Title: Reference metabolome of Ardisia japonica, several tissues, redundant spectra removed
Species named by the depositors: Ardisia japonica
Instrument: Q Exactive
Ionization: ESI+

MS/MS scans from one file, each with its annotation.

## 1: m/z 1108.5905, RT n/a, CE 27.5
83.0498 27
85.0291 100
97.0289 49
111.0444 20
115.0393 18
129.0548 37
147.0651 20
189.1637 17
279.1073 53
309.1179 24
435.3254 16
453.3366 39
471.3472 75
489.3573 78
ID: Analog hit: ardisicrenoside A | CC1OC(OC2C(OC3COC(OC4CCC5(C)C(CCC6(C)C5CCC57OCC8(CCC(C)(CO)CC85)C(O)CC67C)C4(C)C)C(OC4OC(CO)C(O)C(O)C4O)C3O)OC(CO)C(O)C2O)C(O)C(O)C1O | [M+NH4]+ | delta +13.9793 | +O -H2. Likely C53H86O23, observed as [M+NH4]+. Probably CH2 oxidized to a carbonyl; the site is not known. The scaffold is a hypothesis.
Peak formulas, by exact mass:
- 83.0498: C5H7O+
- 85.0291: C4H5O2+
- 97.0289: C5H5O2+
- 111.0444: C6H7O2+
- 115.0393: C5H7O3+
- 129.0548: C6H9O3+
- 147.0651: C6H11O4+
- 279.1073: C11H19O8+
- 309.1179: C12H21O9+
- 435.3254: C30H43O2+
- 453.3366: C30H45O3+
- 471.3472: C30H47O4+
- 489.3573: C30H49O5+

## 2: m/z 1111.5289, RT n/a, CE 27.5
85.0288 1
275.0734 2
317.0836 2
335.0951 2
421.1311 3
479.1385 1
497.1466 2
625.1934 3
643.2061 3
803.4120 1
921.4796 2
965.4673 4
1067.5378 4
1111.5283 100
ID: C53H84NaO23+; most likely C53H84O23 as [M+Na]+. No structure assigned. (p = 0.99).
Ranked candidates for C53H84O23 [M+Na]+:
- 20% CC1OC(OC2C(OC3COC(OC4CCC5(C)C(CCC6(C)C5CC=C5C7CC8(C)CC(OC8=O)C7(CO)C(O)CC56C)C4(C)C)C(OC4OC(CO)C(O)C(O)C4O)C3O)OC(CO)C(O)C2O)C(O)C(O)C1O
- 13% Ardisianoside j, CC1OC(OC2C(OC3COC(OC4CCC5(C)C(CCC6(C)C5CCC57OC(=O)C8(CCC(C)(C=O)CC85)C(O)CC67C)C4(C)C)C(OC4OC(CO)C(O)C(O)C4O)C3O)OC(CO)C(O)C2O)C(O)C(O)C1O
- 7% Ilekudinoside H, CC1OC(OC2C(OC3CCC4(C)C(CCC5(C)C4C(O)CC4=C6C7(CCC(C)(OC7=O)C6(C)O)CCC45C)C3(C)C)OCC(O)C2OC2OC(CO)C(O)C(O)C2OC2OC(CO)C(O)C(O)C2O)C(O)C(O)C1O
- 4% CC1OC(OC2C(OC3CCC4(C)C(CCC5(C)C4CC(O)C4=C6C7(CCC(C)(OC7=O)C6(C)O)CCC45C)C3(C)C)OCC(O)C2OC2OC(CO)C(O)C(O)C2OC2OC(CO)C(O)C(O)C2O)C(O)C(O)C1O
- 3% CC1OC(OC2C(OC3COC(OC4CCC5(C)C(CCC6(C)C5CCC57OCC8(CCC(C)(C(=O)O)CC85)C(=O)CC67C)C4(C)C)C(OC4OC(CO)C(O)C(O)C4O)C3O)OC(CO)C(O)C2O)C(O)C(O)C1O
- 53% something else
Peak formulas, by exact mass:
- 85.0288: C4H5O2+
- 275.0734: C9H16NaO8+
- 317.0836: C11H18NaO9+
- 335.0951: C11H20NaO10+
- 421.1311: C15H26NaO12+
- 497.1466: C17H30NaO15+
- 625.1934: C23H38NaO18+
- 643.2061: C23H40NaO19+
- 803.4120: C32H67O22+
- 921.4796: C46H74NaO17+ (loss of C7H10O6)
- 1067.5378: C52H84NaO21+ (loss of CO2)
- 1111.5283: precursor

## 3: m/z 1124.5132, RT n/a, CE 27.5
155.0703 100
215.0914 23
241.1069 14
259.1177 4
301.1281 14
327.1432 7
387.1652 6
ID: No confident match or formula.

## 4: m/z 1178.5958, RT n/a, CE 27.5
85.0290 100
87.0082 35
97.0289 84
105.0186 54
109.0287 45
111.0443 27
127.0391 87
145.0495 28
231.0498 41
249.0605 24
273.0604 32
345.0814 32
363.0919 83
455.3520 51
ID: C56H92NO25+; most likely C56H88O25 as [M+NH4]+. No structure assigned. (p = 0.94).
Peak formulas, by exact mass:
- 85.0290: C4H5O2+
- 87.0082: C3H3O3+
- 97.0289: C5H5O2+
- 105.0186: C3H5O4+
- 109.0287: C6H5O2+
- 111.0443: C6H7O2+
- 127.0391: C6H7O3+
- 145.0495: C6H9O4+
- 231.0498: C9H11O7+
- 249.0605: C9H13O8+
- 273.0604: C11H13O8+
- 345.0814: C14H17O10+
- 363.0919: C14H19O11+
- 455.3520: C30H47O3+
